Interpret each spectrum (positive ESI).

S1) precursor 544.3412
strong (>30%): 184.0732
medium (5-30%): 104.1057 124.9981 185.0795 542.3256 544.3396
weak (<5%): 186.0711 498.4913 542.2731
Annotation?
[M+H]+ of LPC 20:4, C28H50NO7P (rule-based lipid annotation). Double-bond position and branching are not determined. It comes off at 7.4 min.
Peak assignments: 544.3396 C28H51NO7P+ (precursor); 184.0732 C5H15NO4P+

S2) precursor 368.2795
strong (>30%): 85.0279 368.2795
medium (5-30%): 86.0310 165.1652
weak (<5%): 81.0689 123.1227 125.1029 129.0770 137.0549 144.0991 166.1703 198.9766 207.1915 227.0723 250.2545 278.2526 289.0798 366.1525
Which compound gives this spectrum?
Composition C21H38NO4+; not identified further. Class: Fatty Acyls. It comes off at 6.6 min.
Peak assignments: 368.2795 C21H38NO4+ (precursor); 85.0279 C4H5O2+

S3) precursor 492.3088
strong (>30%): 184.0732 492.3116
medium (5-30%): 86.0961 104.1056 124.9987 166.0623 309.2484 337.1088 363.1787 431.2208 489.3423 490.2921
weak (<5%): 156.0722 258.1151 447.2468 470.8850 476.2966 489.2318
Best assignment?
Fragments are those of a lysophosphatidylcholine. Mass fits LPC 16:2, C24H46NO7P, as [M+H]+. The chain is known only by its carbons and double bonds. It comes off at 7.1 min.
Peak assignments: 492.3116 C24H47NO7P+ (precursor); 184.0732 C5H15NO4P+; 166.0623 C5H13NO3P+; 86.0961 C5H12N+

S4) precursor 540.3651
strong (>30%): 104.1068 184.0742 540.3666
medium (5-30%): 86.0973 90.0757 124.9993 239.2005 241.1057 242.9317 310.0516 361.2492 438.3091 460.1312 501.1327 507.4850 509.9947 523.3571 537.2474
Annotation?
Composition C26H55NO8P+; not identified further. Class: Glycerophospholipids. It comes off at 6.6 min.
Peak assignments: 540.3666 C26H55NO8P+ (precursor); 361.2492 C19H38O4P+ loss of C7H17NO4; 239.2005 C15H27O2+; 184.0742 C5H15NO4P+; 124.9993 C2H6O4P+; 104.1068 C5H14NO+; 86.0973 C5H12N+
Structure candidates for C26H54NO8P [M+H]+, most likely first: CCCCCCCCCCCCCCCCCC(=O)OCC(COP(=O)([O-])OCC[N+](C)(C)C)OO (14%); other (86%)

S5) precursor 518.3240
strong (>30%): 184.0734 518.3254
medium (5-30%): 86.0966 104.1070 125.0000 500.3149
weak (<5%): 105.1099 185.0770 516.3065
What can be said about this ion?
Lipid: LPC 18:3 (C26H48NO7P, [M+H]+). It comes off at 7.2 min.
Peak assignments: 518.3254 C26H49NO7P+ (precursor); 500.3149 C26H47NO6P+ loss of H2O; 184.0734 C5H15NO4P+; 125.0000 C2H6O4P+; 104.1070 C5H14NO+; 86.0966 C5H12N+

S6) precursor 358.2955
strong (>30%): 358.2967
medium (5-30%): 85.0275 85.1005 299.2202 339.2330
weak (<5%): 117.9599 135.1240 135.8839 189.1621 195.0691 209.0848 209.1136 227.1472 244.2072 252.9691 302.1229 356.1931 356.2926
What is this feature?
acylcarnitine; CAR 13:0; C20H39NO4; [M+H]+. The spectrum gives chain length, not branching or attachment site. It comes off at 6.8 min.
Peak assignments: 85.1005 C6H13+; 85.0275 C4H5O2+

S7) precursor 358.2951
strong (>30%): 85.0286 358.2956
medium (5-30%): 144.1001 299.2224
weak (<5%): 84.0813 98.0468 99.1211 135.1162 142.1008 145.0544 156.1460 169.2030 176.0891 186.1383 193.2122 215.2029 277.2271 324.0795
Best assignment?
Composition C20H40NO4+; not identified further. Class: Fatty Acyls. It comes off at 6.8 min.
Peak assignments: 358.2956 C20H40NO4+ (precursor); 299.2224 C17H31O4+ loss of C3H9N; 135.1162 C10H15+; 85.0286 C4H5O2+; 84.0813 C5H10N+

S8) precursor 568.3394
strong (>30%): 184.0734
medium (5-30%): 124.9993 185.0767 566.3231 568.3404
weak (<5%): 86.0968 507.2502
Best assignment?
Composition C30H51NO7P+; not identified further. Class: Glycerophospholipids. It comes off at 7.5 min.
Peak assignments: 568.3404 C30H51NO7P+ (precursor); 184.0734 C5H15NO4P+; 124.9993 C2H6O4P+; 86.0968 C5H12N+

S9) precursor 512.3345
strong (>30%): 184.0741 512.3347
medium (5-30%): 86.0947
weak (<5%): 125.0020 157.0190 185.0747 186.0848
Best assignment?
Composition C24H51NO8P+; not identified further. Class: Glycerophospholipids. It comes off at 7.1 min.
Peak assignments: 512.3347 C24H51NO8P+ (precursor); 184.0741 C5H15NO4P+

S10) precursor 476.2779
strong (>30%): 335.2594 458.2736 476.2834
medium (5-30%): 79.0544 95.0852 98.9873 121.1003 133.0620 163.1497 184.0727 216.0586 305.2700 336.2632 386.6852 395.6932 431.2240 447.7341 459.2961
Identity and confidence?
Precursor ion composition C23H43NO7P+; no structure assigned. It comes off at 7.2 min.
Peak assignments: 335.2594 C21H35O3+ loss of C2H8NO4P; 184.0727 C5H15NO4P+; 121.1003 C9H13+; 95.0852 C7H11+; 79.0544 C6H7+

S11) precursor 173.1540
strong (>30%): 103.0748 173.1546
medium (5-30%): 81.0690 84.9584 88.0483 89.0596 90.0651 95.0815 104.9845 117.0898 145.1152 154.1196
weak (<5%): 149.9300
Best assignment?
Likely formula C10H20O2 ([M+H]+, ion C10H21O2+). It comes off at 7.3 min.
Peak assignments: 173.1546 C10H21O2+ (precursor); 103.0748 C5H11O2+ loss of C5H10; 81.0690 C6H9+ loss of C4H12O2
Structure candidates for C10H20O2 [M+H]+, most likely first: Capric acid, CCCCCCCCCC(=O)O (30%); Methyl nonanoate, CCCCCCCCC(=O)OC (25%); other (45%)

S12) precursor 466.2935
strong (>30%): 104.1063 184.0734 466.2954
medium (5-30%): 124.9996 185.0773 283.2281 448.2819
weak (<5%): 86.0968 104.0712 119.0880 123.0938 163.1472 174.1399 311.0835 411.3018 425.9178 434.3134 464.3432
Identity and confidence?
LPC 14:1, C22H44NO7P, [M+H]+; lysophosphatidylcholine by its class-specific fragments. It comes off at 6.5 min.
Peak assignments: 466.2954 C22H45NO7P+ (precursor); 448.2819 C22H43NO6P+ loss of H2O; 184.0734 C5H15NO4P+; 163.1472 C12H19+; 124.9996 C2H6O4P+; 104.1063 C5H14NO+; 104.0712 C4H10NO2+; 86.0968 C5H12N+

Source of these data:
Organism or sample type: Homo sapiens
MS platform: maXis 4G
Preparation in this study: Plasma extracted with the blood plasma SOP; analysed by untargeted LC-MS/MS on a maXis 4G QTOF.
Material: blood plasma
Clinical group: healthy
Title: Nobel twin study blood plasma
Repository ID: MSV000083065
